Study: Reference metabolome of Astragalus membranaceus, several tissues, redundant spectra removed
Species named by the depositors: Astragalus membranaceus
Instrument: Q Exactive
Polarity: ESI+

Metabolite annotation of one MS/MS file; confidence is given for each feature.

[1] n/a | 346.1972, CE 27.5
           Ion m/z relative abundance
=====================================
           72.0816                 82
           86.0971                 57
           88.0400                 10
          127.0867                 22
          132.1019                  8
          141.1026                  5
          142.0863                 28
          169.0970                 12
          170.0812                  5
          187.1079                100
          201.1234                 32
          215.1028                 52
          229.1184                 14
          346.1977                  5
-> Likely formula C15H27N3O6 ([M+H]+, ion C15H28N3O6+).
Peaks: 72.0816 C4H10N+; 86.0971 C5H12N+; 88.0400 C3H6NO2+; 127.0867 C6H11N2O+; 132.1019 C6H14NO2+; 141.1026 C7H13N2O+; 142.0863 C7H12NO2+; 169.0970 C8H13N2O2+; 170.0812 C8H12NO3+; 187.1079 C8H15N2O3+; 201.1234 C9H17N2O3+; 215.1028 C9H15N2O4+; 229.1184 C10H17N2O4+; 346.1977 C15H28N3O6+ (precursor)
Candidates for C15H27N3O6 [M+H]+, with the chance of each: 0.09 Val-Asp-Ile, CCC(C)C(NC(=O)C(CC(=O)O)NC(=O)C(N)C(C)C)C(=O)O; 0.07 Val-Asp-Leu, CC(C)CC(NC(=O)C(CC(=O)O)NC(=O)C(N)C(C)C)C(=O)O; 0.84 none of these

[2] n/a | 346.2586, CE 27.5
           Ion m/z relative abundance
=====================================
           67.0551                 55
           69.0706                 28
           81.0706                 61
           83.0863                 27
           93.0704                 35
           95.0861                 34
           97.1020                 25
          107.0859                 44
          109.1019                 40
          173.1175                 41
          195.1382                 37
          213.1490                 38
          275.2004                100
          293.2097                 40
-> Likely formula C18H32O5 ([M+NH4]+, ion C18H36NO5+).
Peaks: 67.0551 C5H7+; 69.0706 C5H9+; 81.0706 C6H9+; 83.0863 C6H11+; 93.0704 C7H9+; 95.0861 C7H11+; 97.1020 C7H13+; 107.0859 C8H11+; 109.1019 C8H13+; 173.1175 C9H17O3+; 213.1490 C12H21O3+; 275.2004 C18H27O2+ (H9NO3 lost)

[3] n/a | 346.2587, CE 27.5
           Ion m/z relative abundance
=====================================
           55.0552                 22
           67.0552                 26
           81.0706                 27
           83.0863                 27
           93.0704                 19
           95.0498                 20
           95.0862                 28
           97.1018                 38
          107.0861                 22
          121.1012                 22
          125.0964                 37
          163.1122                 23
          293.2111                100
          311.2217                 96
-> Likely formula C18H32O5 ([M+NH4]+, ion C18H36NO5+).
Peaks: 55.0552 C4H7+; 67.0552 C5H7+; 81.0706 C6H9+; 83.0863 C6H11+; 93.0704 C7H9+; 95.0498 C6H7O+; 95.0862 C7H11+; 97.1018 C7H13+; 107.0861 C8H11+; 121.1012 C9H13+; 125.0964 C8H13O+; 163.1122 C11H15O+; 293.2111 C18H29O3+ (2 H2O + NH3 lost); 311.2217 C18H31O4+ (H2O + NH3 lost)

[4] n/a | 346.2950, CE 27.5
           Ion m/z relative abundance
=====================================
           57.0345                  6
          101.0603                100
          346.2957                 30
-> The ion is C19H40NO4+.
Peaks: 57.0345 C3H5O+; 101.0603 C5H9O2+; 346.2957 C19H40NO4+ (precursor)

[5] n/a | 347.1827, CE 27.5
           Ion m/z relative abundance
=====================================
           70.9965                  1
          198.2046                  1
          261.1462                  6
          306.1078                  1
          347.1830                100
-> The ion is C18H28NaO5+.
Peaks: 261.1462 C14H22NaO3+ (C4H6O2 lost); 347.1830 C18H28NaO5+ (precursor)

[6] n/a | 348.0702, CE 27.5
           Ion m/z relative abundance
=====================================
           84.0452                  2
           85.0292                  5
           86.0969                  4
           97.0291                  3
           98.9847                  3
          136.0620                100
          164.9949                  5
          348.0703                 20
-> Putatively 3'-AMP (C10H14N5O7P, [M+H]+): Nc1ncnc2c1ncn2C1OC(CO)C(OP(=O)(O)O)C1O Could also be adenosine 5'-monophosphate (Nc1ncnc2c1ncn2C1OC(COP(=O)(O)O)C(O)C1O).
Peaks: 85.0292 C4H5O2+; 97.0291 C5H5O2+; 136.0620 C5H6N5+; 164.9949 C4H6O5P+; 348.0703 C10H15N5O7P+ (precursor)

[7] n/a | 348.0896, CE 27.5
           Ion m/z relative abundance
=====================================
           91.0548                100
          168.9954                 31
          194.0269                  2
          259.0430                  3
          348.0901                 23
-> Formula only (level 4): C17H17NO5S, [M+H]+.
Peaks: 91.0548 C7H7+; 168.9954 C7H5O3S+; 348.0901 C17H18NO5S+ (precursor)

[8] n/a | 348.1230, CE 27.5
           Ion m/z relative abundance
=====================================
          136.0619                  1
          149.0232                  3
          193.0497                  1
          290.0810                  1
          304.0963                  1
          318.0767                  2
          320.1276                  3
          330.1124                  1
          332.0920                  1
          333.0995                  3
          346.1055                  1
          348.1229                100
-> The ion is C21H18NO4+.
Peaks: 149.0232 C8H5O3+; 193.0497 C10H9O4+; 290.0810 C18H12NO3+ (C3H6O lost); 304.0963 C19H14NO3+ (C2H4O lost); 318.0767 C19H12NO4+ (C2H6 lost); 320.1276 C20H18NO3+ (CO lost); 330.1124 C21H16NO3+ (H2O lost); 332.0920 C20H14NO4+ (CH4 lost); 333.0995 C20H15NO4+•; 348.1229 C21H18NO4+ (precursor)

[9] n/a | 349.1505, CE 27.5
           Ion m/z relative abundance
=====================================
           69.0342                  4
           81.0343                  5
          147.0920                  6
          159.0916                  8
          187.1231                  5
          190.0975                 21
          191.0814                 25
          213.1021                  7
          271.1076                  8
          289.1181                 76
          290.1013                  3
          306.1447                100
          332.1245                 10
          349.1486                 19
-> Likely formula C16H20N4O5 ([M+H]+, ion C16H21N4O5+).
Peaks: 81.0343 C5H5O+; 147.0920 C9H11N2+; 159.0916 C10H11N2+; 187.1231 C12H15N2+; 190.0975 C10H12N3O+; 191.0814 C10H11N2O2+; 213.1021 C13H13N2O+; 271.1076 C15H15N2O3+ (CH6N2O2 lost); 289.1181 C15H17N2O4+ (CH4N2O lost); 306.1447 C15H20N3O4+ (HNCO lost); 332.1245 C16H18N3O5+ (NH3 lost); 349.1486 C16H21N4O5+ (precursor)

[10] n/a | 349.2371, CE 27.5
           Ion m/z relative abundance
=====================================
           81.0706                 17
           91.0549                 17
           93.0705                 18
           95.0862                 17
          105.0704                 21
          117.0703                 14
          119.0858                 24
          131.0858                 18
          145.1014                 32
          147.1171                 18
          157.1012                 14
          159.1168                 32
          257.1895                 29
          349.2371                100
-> The ion is C21H33O4+.
Peaks: 81.0706 C6H9+; 91.0549 C7H7+; 93.0705 C7H9+; 95.0862 C7H11+; 105.0704 C8H9+; 117.0703 C9H9+; 119.0858 C9H11+; 131.0858 C10H11+; 145.1014 C11H13+; 147.1171 C11H15+; 157.1012 C12H13+; 159.1168 C12H15+; 257.1895 C18H25O+ (C3H8O3 lost); 349.2371 C21H33O4+ (precursor)

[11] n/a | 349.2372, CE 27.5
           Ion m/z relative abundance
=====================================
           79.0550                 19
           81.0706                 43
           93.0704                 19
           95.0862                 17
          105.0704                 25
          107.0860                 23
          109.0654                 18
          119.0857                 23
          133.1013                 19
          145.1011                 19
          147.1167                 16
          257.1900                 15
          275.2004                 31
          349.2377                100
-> The ion is C21H33O4+.
Peaks: 79.0550 C6H7+; 81.0706 C6H9+; 93.0704 C7H9+; 95.0862 C7H11+; 105.0704 C8H9+; 107.0860 C8H11+; 109.0654 C7H9O+; 119.0857 C9H11+; 133.1013 C10H13+; 145.1011 C11H13+; 147.1167 C11H15+; 257.1900 C18H25O+ (C3H8O3 lost); 275.2004 C18H27O2+ (C3H6O2 lost); 349.2377 C21H33O4+ (precursor)
Candidates for C21H34O5 [M+H-H2O]+, with the chance of each: 0.38 CCC=CCC1C(=O)C=CC1CCCCCCCC(=O)OCC(O)CO; 0.62 none of these

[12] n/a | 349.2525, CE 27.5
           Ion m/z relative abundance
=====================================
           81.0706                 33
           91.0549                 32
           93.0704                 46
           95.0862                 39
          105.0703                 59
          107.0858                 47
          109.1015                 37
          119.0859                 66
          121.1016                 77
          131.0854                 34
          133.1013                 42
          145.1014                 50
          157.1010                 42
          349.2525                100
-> The ion is C25H33O+.
Peaks: 81.0706 C6H9+; 91.0549 C7H7+; 93.0704 C7H9+; 95.0862 C7H11+; 105.0703 C8H9+; 107.0858 C8H11+; 109.1015 C8H13+; 119.0859 C9H11+; 121.1016 C9H13+; 131.0854 C10H11+; 133.1013 C10H13+; 145.1014 C11H13+; 157.1010 C12H13+; 349.2525 C25H33O+ (precursor)
Candidates, with the chance of each: 0.09 CC(C=O)=CC=CC=C(C)C=CC=C(C)C=CC1C(C)=CC(O)CC1(C)C as [M+H-H2O]+; 0.04 CC(C=O)=CC=CC=C(C)C=CC=C(C)C=CC1C(C)=CC=CC1(C)C as [M+H]+ (in silico); 0.03 CC(C)=CC=CC(C)=CC=CC(C)=CC=CC=C(C)C=CC=C(C)C=O as [M+H]+ (in silico); 0.84 none of these

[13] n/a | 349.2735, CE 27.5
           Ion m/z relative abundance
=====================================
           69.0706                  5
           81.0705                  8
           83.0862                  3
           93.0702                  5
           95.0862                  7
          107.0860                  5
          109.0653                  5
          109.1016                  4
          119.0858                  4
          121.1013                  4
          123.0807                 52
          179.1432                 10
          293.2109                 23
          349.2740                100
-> Likely formula C22H36O3 ([M+H]+, ion C22H37O3+).
Peaks: 69.0706 C5H9+; 81.0705 C6H9+; 83.0862 C6H11+; 93.0702 C7H9+; 95.0862 C7H11+; 107.0860 C8H11+; 109.0653 C7H9O+; 109.1016 C8H13+; 119.0858 C9H11+; 121.1013 C9H13+; 123.0807 C8H11O+; 179.1432 C12H19O+; 293.2109 C18H29O3+ (C4H8 lost); 349.2740 C22H37O3+ (precursor)
Candidates for C22H36O3 [M+H]+, with the chance of each: 0.41 CCCC=Cc1oc(CCCCCCCCCCC(=O)O)c(C)c1C; 0.59 none of these

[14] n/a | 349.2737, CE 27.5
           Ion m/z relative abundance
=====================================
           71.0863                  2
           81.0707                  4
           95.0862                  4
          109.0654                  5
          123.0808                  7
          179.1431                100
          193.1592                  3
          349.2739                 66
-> The ion is C22H37O3+.
Peaks: 81.0707 C6H9+; 109.0654 C7H9O+; 123.0808 C8H11O+; 179.1431 C12H19O+; 349.2739 C22H37O3+ (precursor)

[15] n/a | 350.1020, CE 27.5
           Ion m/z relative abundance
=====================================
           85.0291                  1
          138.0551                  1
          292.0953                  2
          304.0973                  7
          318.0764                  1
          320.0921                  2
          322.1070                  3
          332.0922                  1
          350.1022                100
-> Likely formula C20H15NO5 ([M+H]+, ion C20H16NO5+).
Peaks: 85.0291 C4H5O2+; 138.0551 C7H8NO2+; 304.0973 C19H14NO3+ (CH2O2 lost); 318.0764 C19H12NO4+ (CH4O lost); 320.0921 C19H14NO4+ (CH2O lost); 322.1070 C19H16NO4+ (CO lost); 332.0922 C20H14NO4+ (H2O lost); 350.1022 C20H16NO5+ (precursor)

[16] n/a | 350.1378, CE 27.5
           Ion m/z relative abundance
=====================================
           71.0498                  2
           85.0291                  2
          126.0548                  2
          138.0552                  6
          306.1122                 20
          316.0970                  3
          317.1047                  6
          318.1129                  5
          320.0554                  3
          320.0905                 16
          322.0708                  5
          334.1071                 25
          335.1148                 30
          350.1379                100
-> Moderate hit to 13-Methylberberine, COc1ccc2c(C)c3[n+](cc2c1OC)CCc1cc2c(cc1-3)OCO2; C21H20NO4 as [M]+. The formula is firmer than the structure.
Peaks: 306.1122 C19H16NO3+ (C2H4O lost); 318.1129 C20H16NO3+ (CH4O lost); 334.1071 C20H16NO4+ (CH4 lost); 335.1148 C20H17NO4+•; 350.1379 C21H20NO4+ (precursor)

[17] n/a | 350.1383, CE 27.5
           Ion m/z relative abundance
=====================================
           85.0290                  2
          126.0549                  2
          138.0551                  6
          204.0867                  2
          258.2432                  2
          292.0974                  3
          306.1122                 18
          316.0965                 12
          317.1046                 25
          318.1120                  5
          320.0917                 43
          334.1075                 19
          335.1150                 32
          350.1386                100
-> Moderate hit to 13-Methylberberine, COc1ccc2c(C)c3[n+](cc2c1OC)CCc1cc2c(cc1-3)OCO2; C21H20NO4 as [M]+. The formula is firmer than the structure.
Peaks: 292.0974 C18H14NO3+ (C3H6O lost); 306.1122 C19H16NO3+ (C2H4O lost); 318.1120 C20H16NO3+ (CH4O lost); 320.0917 C19H14NO4+ (C2H6 lost); 334.1075 C20H16NO4+ (CH4 lost); 335.1150 C20H17NO4+•; 350.1386 C21H20NO4+ (precursor)

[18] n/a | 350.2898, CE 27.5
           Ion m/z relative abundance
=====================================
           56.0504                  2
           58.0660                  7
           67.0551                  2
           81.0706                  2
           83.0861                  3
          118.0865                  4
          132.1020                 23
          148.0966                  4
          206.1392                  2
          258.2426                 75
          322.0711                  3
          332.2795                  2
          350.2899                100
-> Tentative composition C18H40NO5+.
Peaks: 58.0660 C3H8N+; 83.0861 C6H11+; 118.0865 C5H12NO2+; 132.1020 C6H14NO2+; 148.0966 C6H14NO3+; 258.2426 C15H32NO2+ (C3H8O3 lost); 350.2899 C18H40NO5+ (precursor)

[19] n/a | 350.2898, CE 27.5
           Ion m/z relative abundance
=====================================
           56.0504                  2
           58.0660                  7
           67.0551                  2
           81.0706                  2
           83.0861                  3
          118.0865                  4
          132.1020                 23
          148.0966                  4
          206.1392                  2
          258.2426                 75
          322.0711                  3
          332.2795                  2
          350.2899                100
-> Tentative composition C18H40NO5+.
Peaks: 58.0660 C3H8N+; 83.0861 C6H11+; 118.0865 C5H12NO2+; 132.1020 C6H14NO2+; 148.0966 C6H14NO3+; 258.2426 C15H32NO2+ (C3H8O3 lost); 350.2899 C18H40NO5+ (precursor)

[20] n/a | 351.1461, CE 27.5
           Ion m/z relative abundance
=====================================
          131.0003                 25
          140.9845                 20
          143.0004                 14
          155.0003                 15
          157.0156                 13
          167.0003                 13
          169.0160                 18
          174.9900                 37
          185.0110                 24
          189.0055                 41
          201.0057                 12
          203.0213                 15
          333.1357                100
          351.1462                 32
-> Best formula C17H23N2O4P as [M+H]+; not identified further.
Peaks: 174.9900 C4H4N2O4P+; 185.0110 C6H6N2O3P+; 189.0055 C5H6N2O4P+; 201.0057 C6H6N2O4P+; 203.0213 C6H8N2O4P+; 333.1357 C17H22N2O3P+ (H2O lost); 351.1462 C17H24N2O4P+ (precursor)

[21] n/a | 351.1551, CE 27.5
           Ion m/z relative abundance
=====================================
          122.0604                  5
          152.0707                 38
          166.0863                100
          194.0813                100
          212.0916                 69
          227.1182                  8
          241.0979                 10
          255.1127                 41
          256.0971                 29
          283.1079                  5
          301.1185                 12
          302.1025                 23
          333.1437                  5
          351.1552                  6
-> The ion is C17H23N2O6+.
Peaks: 122.0604 C7H8NO+; 152.0707 C8H10NO2+; 166.0863 C9H12NO2+; 194.0813 C10H12NO3+; 212.0916 C10H14NO4+; 227.1182 C14H15N2O+; 241.0979 C14H13N2O2+; 255.1127 C15H15N2O2+ (C2H8O4 lost); 256.0971 C15H14NO3+ (C2H9NO3 lost); 283.1079 C16H15N2O3+ (CH8O3 lost); 301.1185 C16H17N2O4+ (CH6O2 lost); 302.1025 C16H16NO5+ (CH7NO lost); 351.1552 C17H23N2O6+ (precursor)

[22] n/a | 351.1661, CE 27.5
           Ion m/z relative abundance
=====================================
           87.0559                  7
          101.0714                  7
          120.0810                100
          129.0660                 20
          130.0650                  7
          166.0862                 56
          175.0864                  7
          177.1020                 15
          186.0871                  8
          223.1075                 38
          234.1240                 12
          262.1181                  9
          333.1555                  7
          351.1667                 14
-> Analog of PheGlyGlyPhe (NC(Cc1ccccc1)C(=O)NCC(=O)NCC(=O)NC(Cc1ccccc1)C(=O)O); mass difference -76.0313, -C6H4. 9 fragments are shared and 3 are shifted. Formula C16H22N4O5, [M+H]+. The formula is firmer than the structure.
Peaks: 87.0559 C3H7N2O+; 101.0714 C4H9N2O+; 120.0810 C8H10N+; 129.0660 C5H9N2O2+; 166.0862 C9H12NO2+; 177.1020 C10H13N2O+; 186.0871 C7H12N3O3+; 223.1075 C11H15N2O3+; 262.1181 C13H16N3O3+ (C3H7NO2 lost); 333.1555 C16H21N4O4+ (H2O lost); 351.1667 C16H23N4O5+ (precursor)

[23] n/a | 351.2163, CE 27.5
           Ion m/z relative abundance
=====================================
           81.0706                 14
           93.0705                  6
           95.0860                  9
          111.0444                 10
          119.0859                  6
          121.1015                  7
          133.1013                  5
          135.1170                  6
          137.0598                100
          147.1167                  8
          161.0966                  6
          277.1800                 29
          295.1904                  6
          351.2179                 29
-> The ion is C20H31O5+.
Peaks: 81.0706 C6H9+; 93.0705 C7H9+; 95.0860 C7H11+; 111.0444 C6H7O2+; 119.0859 C9H11+; 121.1015 C9H13+; 133.1013 C10H13+; 135.1170 C10H15+; 137.0598 C8H9O2+; 147.1167 C11H15+; 161.0966 C11H13O+; 277.1800 C17H25O3+ (C3H6O2 lost); 295.1904 C17H27O4+ (C3H4O lost); 351.2179 C20H31O5+ (precursor)

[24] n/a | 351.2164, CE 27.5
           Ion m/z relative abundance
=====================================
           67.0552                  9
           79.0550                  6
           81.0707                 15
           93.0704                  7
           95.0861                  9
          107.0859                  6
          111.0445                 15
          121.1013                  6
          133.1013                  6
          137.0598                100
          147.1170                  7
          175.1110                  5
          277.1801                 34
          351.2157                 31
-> The ion is C20H31O5+.
Peaks: 67.0552 C5H7+; 79.0550 C6H7+; 81.0707 C6H9+; 93.0704 C7H9+; 95.0861 C7H11+; 107.0859 C8H11+; 111.0445 C6H7O2+; 121.1013 C9H13+; 133.1013 C10H13+; 137.0598 C8H9O2+; 147.1170 C11H15+; 277.1801 C17H25O3+ (C3H6O2 lost); 351.2157 C20H31O5+ (precursor)

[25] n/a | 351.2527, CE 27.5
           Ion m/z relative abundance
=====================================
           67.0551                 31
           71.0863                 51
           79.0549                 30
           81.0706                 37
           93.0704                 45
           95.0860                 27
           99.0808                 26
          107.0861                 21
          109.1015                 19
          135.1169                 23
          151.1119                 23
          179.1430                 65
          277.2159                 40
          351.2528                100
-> The ion is C21H35O4+.
Peaks: 67.0551 C5H7+; 71.0863 C5H11+; 79.0549 C6H7+; 81.0706 C6H9+; 93.0704 C7H9+; 95.0860 C7H11+; 99.0808 C6H11O+; 107.0861 C8H11+; 109.1015 C8H13+; 135.1169 C10H15+; 151.1119 C10H15O+; 179.1430 C12H19O+; 277.2159 C18H29O2+ (C3H6O2 lost); 351.2528 C21H35O4+ (precursor)

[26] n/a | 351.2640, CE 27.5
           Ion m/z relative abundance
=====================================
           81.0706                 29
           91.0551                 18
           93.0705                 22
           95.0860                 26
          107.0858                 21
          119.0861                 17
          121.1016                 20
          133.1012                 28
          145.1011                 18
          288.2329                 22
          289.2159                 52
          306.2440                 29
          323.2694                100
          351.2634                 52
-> Likely formula C20H34N2O3 ([M+H]+, ion C20H35N2O3+).
Peaks: 81.0706 C6H9+; 91.0551 C7H7+; 93.0705 C7H9+; 95.0860 C7H11+; 107.0858 C8H11+; 119.0861 C9H11+; 121.1016 C9H13+; 133.1012 C10H13+; 145.1011 C11H13+; 288.2329 C19H30NO+ (CH5NO2 lost); 289.2159 C19H29O2+ (CH6N2O lost); 306.2440 C19H32NO2+ (CH3NO lost); 323.2694 C19H35N2O2+ (CO lost); 351.2634 C20H35N2O3+ (precursor)

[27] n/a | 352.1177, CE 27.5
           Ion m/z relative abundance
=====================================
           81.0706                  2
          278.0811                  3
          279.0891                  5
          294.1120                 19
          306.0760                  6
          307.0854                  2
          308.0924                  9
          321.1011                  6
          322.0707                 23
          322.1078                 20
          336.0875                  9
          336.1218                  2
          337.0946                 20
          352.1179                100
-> The ion is C20H18NO5+.
Peaks: 81.0706 C6H9+; 278.0811 C17H12NO3+ (C3H6O2 lost); 279.0891 C17H13NO3+•; 294.1120 C18H16NO3+ (C2H2O2 lost); 306.0760 C18H12NO4+ (C2H6O lost); 308.0924 C18H14NO4+ (C2H4O lost); 321.1011 C19H15NO4+•; 322.0707 C18H12NO5+ (C2H6 lost); 322.1078 C19H16NO4+ (CH2O lost); 336.0875 C19H14NO5+ (CH4 lost); 337.0946 C19H15NO5+•; 352.1179 C20H18NO5+ (precursor)

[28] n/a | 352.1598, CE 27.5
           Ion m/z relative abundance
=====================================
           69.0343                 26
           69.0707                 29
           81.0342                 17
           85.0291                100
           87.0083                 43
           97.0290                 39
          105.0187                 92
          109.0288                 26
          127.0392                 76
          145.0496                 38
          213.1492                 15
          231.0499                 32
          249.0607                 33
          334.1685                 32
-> Likely formula C14H22O9 ([M+NH4]+, ion C14H26NO9+).
Peaks: 69.0343 C4H5O+; 69.0707 C5H9+; 81.0342 C5H5O+; 85.0291 C4H5O2+; 87.0083 C3H3O3+; 97.0290 C5H5O2+; 105.0187 C3H5O4+; 109.0288 C6H5O2+; 127.0392 C6H7O3+; 145.0496 C6H9O4+; 213.1492 C12H21O3+; 249.0607 C9H13O8+
Candidates for C14H22O9 [M+NH4]+, with the chance of each: 0.10 CC(C)=CCOC1OC(COC(=O)CC(=O)O)C(O)C(O)C1O (in silico); 0.04 C=CC(C)(C)OC1OC(COC(=O)CC(=O)O)C(O)C(O)C1O (in silico); 0.86 none of these

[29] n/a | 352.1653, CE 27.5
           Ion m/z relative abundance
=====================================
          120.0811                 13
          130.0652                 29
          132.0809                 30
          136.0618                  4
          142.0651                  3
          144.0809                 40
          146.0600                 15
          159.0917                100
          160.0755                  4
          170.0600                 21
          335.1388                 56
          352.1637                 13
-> Neutral formula C20H21N3O3 ([M+H]+); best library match Trp-Phe, SMILES NC(Cc1c[nH]c2ccccc12)C(=O)NC(Cc1ccccc1)C(=O)O.
Peaks: 120.0811 C8H10N+ phenylalanine immonium; 130.0652 C9H8N+ indolylmethyl (quinolinium); 132.0809 C9H10N+ from *Cc1c[nH]c2ccccc12; 142.0651 C10H8N+; 144.0809 C10H10N+; 146.0600 C9H8NO+; 159.0917 C10H11N2+ tryptophan immonium; 160.0755 C10H10NO+; 170.0600 C11H8NO+; 335.1388 C20H19N2O3+ (NH3 lost); 352.1637 C20H22N3O3+ (precursor)

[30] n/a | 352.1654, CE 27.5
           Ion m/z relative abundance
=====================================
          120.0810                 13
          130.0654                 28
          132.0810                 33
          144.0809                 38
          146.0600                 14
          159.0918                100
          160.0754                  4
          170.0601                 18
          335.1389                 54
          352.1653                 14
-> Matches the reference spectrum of Trp-Phe. Formula C20H21N3O3, ion [M+H]+, structure c1ccc2c(CC(N)C(=O)NC(Cc3ccccc3)C(=O)O)c[nH]c2c1.
Peaks: 120.0810 C8H10N+ phenylalanine immonium; 130.0654 C9H8N+ indolylmethyl (quinolinium); 132.0810 C9H10N+ from *Cc1c[nH]c2ccccc12; 144.0809 C10H10N+; 146.0600 C9H8NO+; 159.0918 C10H11N2+ tryptophan immonium; 160.0754 C10H10NO+; 170.0601 C11H8NO+; 335.1389 C20H19N2O3+ (NH3 lost); 352.1653 C20H22N3O3+ (precursor)

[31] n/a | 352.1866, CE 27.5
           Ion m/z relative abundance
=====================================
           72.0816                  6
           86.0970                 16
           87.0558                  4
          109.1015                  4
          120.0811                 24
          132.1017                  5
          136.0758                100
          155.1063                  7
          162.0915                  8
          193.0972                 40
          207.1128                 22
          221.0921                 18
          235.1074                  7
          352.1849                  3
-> Likely formula C17H25N3O5 ([M+H]+, ion C17H26N3O5+).
Peaks: 72.0816 C4H10N+; 86.0970 C5H12N+; 120.0811 C8H10N+; 132.1017 C6H14NO2+; 136.0758 C8H10NO+; 155.1063 C9H15O2+; 162.0915 C10H12NO+; 193.0972 C10H13N2O2+; 207.1128 C11H15N2O2+; 221.0921 C11H13N2O3+; 235.1074 C12H15N2O3+; 352.1849 C17H26N3O5+ (precursor)

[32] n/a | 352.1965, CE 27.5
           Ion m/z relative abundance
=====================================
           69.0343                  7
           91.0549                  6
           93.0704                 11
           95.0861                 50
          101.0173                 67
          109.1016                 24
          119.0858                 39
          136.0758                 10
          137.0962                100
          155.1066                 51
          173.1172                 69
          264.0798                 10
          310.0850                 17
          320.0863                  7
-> Likely formula C15H26O8 ([M+NH4]+, ion C15H30NO8+).
Peaks: 69.0343 C4H5O+; 91.0549 C7H7+; 93.0704 C7H9+; 95.0861 C7H11+; 109.1016 C8H13+; 119.0858 C9H11+; 137.0962 C9H13O+; 155.1066 C9H15O2+; 173.1172 C9H17O3+

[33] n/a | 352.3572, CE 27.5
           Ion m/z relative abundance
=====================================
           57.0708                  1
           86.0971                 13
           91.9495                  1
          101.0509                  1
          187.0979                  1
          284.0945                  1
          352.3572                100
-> The ion is C23H46NO+.
Peaks: 57.0708 C4H9+; 86.0971 C5H12N+; 352.3572 C23H46NO+ (precursor)
